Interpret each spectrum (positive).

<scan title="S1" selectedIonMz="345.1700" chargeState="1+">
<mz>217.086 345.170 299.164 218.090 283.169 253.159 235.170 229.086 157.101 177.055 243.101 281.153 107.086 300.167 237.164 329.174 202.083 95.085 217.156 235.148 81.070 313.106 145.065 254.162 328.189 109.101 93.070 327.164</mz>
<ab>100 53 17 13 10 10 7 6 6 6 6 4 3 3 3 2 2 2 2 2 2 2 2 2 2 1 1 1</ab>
<label>"C13H13O3+ (loss of C7H12O2)" "C20H25O5+ (precursor)" "C19H23O3+ (loss of CH2O2)" "" "C19H23O2+ (loss of CH2O3)" "C18H21O+ (loss of C2H4O4)" "" "C14H13O3+ (loss of C6H12O2)" "C12H13+ (loss of C8H12O5)" "C10H9O3+ (loss of C10H16O2)" "C15H15O3+ (loss of C5H10O2)" "" "" "" "" "" "" "" "" "" "" "" "" "" "" "" "" ""</label>
</scan>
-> Ion C20H25O5+, likely [M+H]+ of C20H24O5; structure open. Estimated probability 0.98. RT 4.0 min.
Possible structures for C20H24O5 [M+H]+ (probability): CC(C(=O)O)c1ccc2c(c1)C(=O)CC1C(C)(C(=O)O)CCCC21C (in silico) (0.19); CC1(C(=O)O)CCCC2(C)C3=C(CCC12)C(=O)C1=C(CC3)C(=O)OC1 (0.05); other (0.76)

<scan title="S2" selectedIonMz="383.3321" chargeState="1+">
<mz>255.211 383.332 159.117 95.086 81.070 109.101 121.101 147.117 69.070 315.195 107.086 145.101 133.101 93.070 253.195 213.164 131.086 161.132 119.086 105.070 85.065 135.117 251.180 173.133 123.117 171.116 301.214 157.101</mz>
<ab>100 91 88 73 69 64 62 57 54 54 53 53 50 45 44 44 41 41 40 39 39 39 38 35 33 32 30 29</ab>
<label>"C19H27+ (loss of C8H16O)" "C27H43O+ (precursor)" "C12H15+" "C7H11+" "C6H9+" "C8H13+" "C9H13+" "C11H15+" "C5H9+" "" "C8H11+" "C11H13+" "C10H13+" "C7H9+" "C19H25+ (loss of C8H18O)" "C16H21+ (loss of C11H22O)" "C10H11+" "C12H17+" "C9H11+" "C8H9+" "C5H9O+" "C10H15+" "" "C13H17+" "C9H15+" "C13H15+" "" "C12H13+"</label>
</scan>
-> Composition C27H43O+; not identified further. Estimated probability 1.00. RT 4.1 min.

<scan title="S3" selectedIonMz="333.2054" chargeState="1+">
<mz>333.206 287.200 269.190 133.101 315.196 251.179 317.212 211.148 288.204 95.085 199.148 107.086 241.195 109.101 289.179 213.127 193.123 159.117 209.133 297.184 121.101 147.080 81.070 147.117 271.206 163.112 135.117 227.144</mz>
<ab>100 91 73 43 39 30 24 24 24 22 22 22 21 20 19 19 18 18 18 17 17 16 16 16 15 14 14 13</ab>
<label>"C20H29O4+ (precursor)" "C19H27O2+ (loss of CH2O2)" "C19H25O+ (loss of CH2O2 + H2O)" "C10H13+" "C20H27O3+ (loss of H2O)" "C19H23+ (loss of CH6O4)" "" "C16H19+ (loss of C4H10O4)" "" "C7H11+" "C15H19+ (loss of C5H10O4)" "C8H11+" "C18H25+ (loss of C2H4O4)" "C8H13+" "C18H25O3+ (loss of C2H4O)" "C15H17O+ (loss of C5H12O3)" "C12H17O2+ (loss of C8H12O2)" "C12H15+ (loss of C8H14O4)" "" "C20H25O2+ (loss of 2 H2O)" "C9H13+" "C10H11O+ (loss of C10H18O3)" "C6H9+" "C11H15+ (loss of C9H14O4)" "C19H27O+ (loss of CH2O3)" "C11H15O+ (loss of C9H14O3)" "C10H15+ (loss of C10H14O4)" "C16H19O+ (loss of C4H10O3)"</label>
</scan>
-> Composition C20H29O4+; not identified further. Estimated probability 1.00. RT 4.1 min.

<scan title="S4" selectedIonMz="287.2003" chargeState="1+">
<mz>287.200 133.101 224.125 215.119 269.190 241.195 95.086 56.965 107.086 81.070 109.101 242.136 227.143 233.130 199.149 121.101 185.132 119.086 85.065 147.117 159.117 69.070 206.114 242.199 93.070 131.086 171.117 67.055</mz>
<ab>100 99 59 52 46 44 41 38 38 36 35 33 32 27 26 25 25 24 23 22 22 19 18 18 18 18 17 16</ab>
<label>"C19H27O2+ (precursor)" "C10H13+ (loss of C9H14O2)" "" "" "C19H25O+ (loss of H2O)" "C18H25+ (loss of CH2O2)" "C7H11+ (loss of C12H16O2)" "" "C8H11+ (loss of C11H16O2)" "C6H9+" "C8H13+ (loss of C11H14O2)" "" "C16H19O+ (loss of C3H8O)" "" "C15H19+ (loss of C4H8O2)" "C9H13+ (loss of C10H14O2)" "C14H17+ (loss of C5H10O2)" "C9H11+ (loss of C10H16O2)" "C5H9O+" "C11H15+ (loss of C8H12O2)" "C12H15+ (loss of C7H12O2)" "C5H9+" "" "" "C7H9+ (loss of C12H18O2)" "C10H11+ (loss of C9H16O2)" "C13H15+ (loss of C6H12O2)" "C5H7+"</label>
</scan>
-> Composition C19H27O2+; not identified further. Estimated probability 1.00. RT 4.1 min.

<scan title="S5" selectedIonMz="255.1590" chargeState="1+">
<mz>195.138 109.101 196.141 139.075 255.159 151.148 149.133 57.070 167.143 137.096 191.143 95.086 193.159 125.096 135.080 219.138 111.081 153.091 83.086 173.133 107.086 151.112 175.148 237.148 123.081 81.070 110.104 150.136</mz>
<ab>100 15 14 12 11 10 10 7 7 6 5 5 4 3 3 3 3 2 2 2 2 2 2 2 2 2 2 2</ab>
<label>"C12H19O2+ (loss of C2H4O2)" "C8H13+ (loss of C6H10O4)" "" "C8H11O2+ (loss of C6H12O2)" "C14H23O4+ (precursor)" "C11H19+ (loss of C3H4O4)" "C11H17+ (loss of C3H6O4)" "C4H9+ (loss of C10H14O4)" "C11H19O+ (loss of C3H4O3)" "C9H13O+ (loss of C5H10O3)" "C13H19O+ (loss of CH2O2 + H2O)" "C7H11+ (loss of C7H12O4)" "" "" "" "" "" "" "" "" "" "" "" "" "" "" "" ""</label>
</scan>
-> Ion C14H23O4+, likely [M+H]+ of C14H22O4; structure open. Estimated probability 0.90. RT 4.2 min.

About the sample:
Organism: Rattus norvegicus
Mass spectrometer: Q Exactive
Material: feces
Study: ONR RatStudy
Accession: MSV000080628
